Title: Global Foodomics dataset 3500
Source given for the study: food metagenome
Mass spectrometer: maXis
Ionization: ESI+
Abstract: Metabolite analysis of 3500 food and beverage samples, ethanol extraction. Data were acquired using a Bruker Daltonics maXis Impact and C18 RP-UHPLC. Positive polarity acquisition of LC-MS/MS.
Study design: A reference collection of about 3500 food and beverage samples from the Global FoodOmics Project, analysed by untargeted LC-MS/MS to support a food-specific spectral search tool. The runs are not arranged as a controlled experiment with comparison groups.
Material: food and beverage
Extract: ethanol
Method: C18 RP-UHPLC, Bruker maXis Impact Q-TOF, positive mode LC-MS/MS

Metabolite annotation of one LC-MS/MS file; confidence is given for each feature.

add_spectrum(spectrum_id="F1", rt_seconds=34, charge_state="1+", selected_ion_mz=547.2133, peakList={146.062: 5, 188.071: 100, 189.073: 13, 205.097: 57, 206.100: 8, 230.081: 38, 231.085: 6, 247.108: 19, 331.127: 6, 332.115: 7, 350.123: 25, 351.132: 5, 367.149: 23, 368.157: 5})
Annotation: Composition C23H35N2O13+; not identified further. This ion alone may not settle the call. (p = 0.92).
Peak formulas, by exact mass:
m/z 188.071 C11H10NO2+
m/z 205.097 C11H13N2O2+
m/z 230.081 C13H12NO3+
m/z 247.108 C13H15N2O3+
m/z 350.123 C17H20NO7+
m/z 367.149 C17H23N2O7+

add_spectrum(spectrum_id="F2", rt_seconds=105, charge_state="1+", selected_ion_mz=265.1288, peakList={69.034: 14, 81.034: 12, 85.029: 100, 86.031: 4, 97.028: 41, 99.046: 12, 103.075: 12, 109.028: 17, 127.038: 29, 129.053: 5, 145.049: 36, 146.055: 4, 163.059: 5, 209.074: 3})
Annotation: C11H21O7+; most likely C11H20O7 as [M+H]+. No structure assigned. (p = 0.92).
Peak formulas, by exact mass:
m/z 69.034 C4H5O+
m/z 81.034 C5H5O+
m/z 85.029 C4H5O2+
m/z 97.028 C5H5O2+
m/z 103.075 C5H11O2+
m/z 109.028 C6H5O2+
m/z 127.038 C6H7O3+
m/z 145.049 C6H9O4+

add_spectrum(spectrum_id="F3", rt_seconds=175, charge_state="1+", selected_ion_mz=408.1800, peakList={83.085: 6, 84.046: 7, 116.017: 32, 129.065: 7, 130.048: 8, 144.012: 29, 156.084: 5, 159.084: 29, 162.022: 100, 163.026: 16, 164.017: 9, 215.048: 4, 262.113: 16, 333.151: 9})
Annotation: C16H30N3O7S+; most likely C16H29N3O7S as [M+H]+. No structure assigned. (p = 0.97).
Structure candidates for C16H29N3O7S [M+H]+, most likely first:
CCCC(CCO)SCC(NC(=O)CCC(N)C(=O)O)C(=O)NCC(=O)O, p=30%
none of these, p=70%
Peak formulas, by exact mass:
m/z 83.085 C6H11+
m/z 116.017 C4H6NOS+
m/z 129.065 C5H9N2O2+
m/z 144.012 C5H6NO2S+
m/z 156.084 C8H14NS+
m/z 159.084 C8H15OS+
m/z 162.022 C5H8NO3S+
m/z 164.017 C8H6NOS+
m/z 262.113 C14H18N2OS+•

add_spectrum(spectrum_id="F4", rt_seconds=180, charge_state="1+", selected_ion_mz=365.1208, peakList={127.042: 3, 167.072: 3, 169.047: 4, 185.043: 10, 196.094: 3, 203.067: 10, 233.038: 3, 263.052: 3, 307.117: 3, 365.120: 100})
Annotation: C16H22NaO8+; most likely C16H22O8 as [M+Na]+. No structure assigned. (p = 1.00).
Structure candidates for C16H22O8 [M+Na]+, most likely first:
COC(=O)CCc1ccc(OC2OC(CO)C(O)C(O)C2O)cc1, p=5%
Praeroside, CCC(=O)c1ccc(OC2OC(CO)C(O)C(O)C2O)c(OC)c1, p=4%
Myzodendrone, CC(=O)CCc1ccc(O)c(OC2OC(CO)C(O)C(O)C2O)c1, p=3%
none of these, p=88%
Peak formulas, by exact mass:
m/z 169.047 C6H10NaO4+
m/z 185.043 C8H9O5+
m/z 203.067 C10H12NaO3+
m/z 263.052 C11H12NaO6+
m/z 307.117 C16H19O6+
m/z 365.120 C16H22NaO8+ (precursor)

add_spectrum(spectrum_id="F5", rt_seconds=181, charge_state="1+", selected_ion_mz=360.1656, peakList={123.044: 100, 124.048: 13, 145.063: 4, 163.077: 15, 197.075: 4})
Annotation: C16H26NO8+; most likely C16H22O8 as [M+NH4]+. No structure assigned. This ion alone may not settle the call. (p = 0.93)

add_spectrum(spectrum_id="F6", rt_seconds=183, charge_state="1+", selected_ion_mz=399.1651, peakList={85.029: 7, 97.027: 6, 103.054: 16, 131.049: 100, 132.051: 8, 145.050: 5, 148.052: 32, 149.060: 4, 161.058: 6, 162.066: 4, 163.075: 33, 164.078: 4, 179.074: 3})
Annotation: C19H27O9+; most likely C19H26O9 as [M+H]+. No structure assigned. (p = 0.92).
Peak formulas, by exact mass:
m/z 85.029 C4H5O2+
m/z 103.054 C8H7+
m/z 131.049 C9H7O+
m/z 145.050 C6H9O4+
m/z 148.052 C9H8O2+•
m/z 149.060 C9H9O2+
m/z 163.075 C10H11O2+

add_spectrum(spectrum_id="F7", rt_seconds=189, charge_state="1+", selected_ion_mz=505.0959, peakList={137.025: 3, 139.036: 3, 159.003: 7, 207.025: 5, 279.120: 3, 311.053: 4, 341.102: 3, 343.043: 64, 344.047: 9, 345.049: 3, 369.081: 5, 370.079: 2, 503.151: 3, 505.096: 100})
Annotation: C21H22NaO13+; most likely C21H22O13 as [M+Na]+. No structure assigned. (p = 0.93).
Structure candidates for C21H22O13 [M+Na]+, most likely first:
O=C(Cc1c(O)cc(O)cc1OC(=O)c1ccc(O)c(O)c1)OC1OC(CO)C(O)C(O)C1O, p=11%
none of these, p=89%
Peak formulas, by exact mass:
m/z 139.036 C5H8NaO3+
m/z 207.025 C8H8NaO5+
m/z 341.102 C19H17O6+
m/z 343.043 C15H12NaO8+
m/z 369.081 C16H17O10+
m/z 505.096 C21H22NaO13+ (precursor)

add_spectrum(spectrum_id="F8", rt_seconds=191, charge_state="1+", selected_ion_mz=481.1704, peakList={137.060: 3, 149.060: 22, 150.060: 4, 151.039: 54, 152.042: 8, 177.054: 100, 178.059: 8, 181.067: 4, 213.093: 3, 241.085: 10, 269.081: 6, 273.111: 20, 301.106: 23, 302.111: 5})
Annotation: C23H29O11+; most likely C23H28O11 as [M+H]+. No structure assigned. (p = 0.98).
Peak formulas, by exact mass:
m/z 149.060 C9H9O2+
m/z 151.039 C8H7O3+
m/z 177.054 C10H9O3+
m/z 241.085 C15H13O3+
m/z 269.081 C16H13O4+
m/z 273.111 C16H17O4+
m/z 301.106 C17H17O5+
